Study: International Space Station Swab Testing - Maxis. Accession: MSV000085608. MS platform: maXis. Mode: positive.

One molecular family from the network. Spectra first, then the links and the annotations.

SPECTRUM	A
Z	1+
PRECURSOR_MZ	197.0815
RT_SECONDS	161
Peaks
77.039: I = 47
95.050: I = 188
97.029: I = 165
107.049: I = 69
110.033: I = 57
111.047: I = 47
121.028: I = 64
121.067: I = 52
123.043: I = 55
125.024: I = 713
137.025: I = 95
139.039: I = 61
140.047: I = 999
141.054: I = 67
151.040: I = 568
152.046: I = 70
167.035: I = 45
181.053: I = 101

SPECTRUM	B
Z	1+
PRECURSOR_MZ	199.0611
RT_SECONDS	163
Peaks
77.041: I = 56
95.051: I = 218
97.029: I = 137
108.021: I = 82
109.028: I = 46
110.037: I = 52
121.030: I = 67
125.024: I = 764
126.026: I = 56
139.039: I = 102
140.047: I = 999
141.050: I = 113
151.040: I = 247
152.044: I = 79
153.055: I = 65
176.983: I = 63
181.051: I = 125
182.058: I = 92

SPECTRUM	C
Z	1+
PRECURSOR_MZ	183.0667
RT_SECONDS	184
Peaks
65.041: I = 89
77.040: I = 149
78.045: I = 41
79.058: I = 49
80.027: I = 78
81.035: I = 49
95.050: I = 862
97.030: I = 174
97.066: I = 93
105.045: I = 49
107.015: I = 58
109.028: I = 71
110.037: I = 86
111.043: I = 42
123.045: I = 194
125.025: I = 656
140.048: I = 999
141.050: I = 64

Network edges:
B - A: 1.980 (+O -CH2)
B - C: 15.994 (+O)

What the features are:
B: Losses: C3H6O2 (methyl acetate or propionic acid) to 125.024. C9H10O5, [M+H]+: Syringic acid or an isomer (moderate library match). COc1cc(C(=O)O)cc(OC)c1O
A: The ion is C10H13O4+.
C: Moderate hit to Syringaldehyde, COc1cc(C=O)cc(OC)c1O; C9H10O4 as [M+H]+. The formula is firmer than the structure. Ambiguous: Methyl vanillate (COC(=O)c1ccc(O)c(OC)c1) fits too.
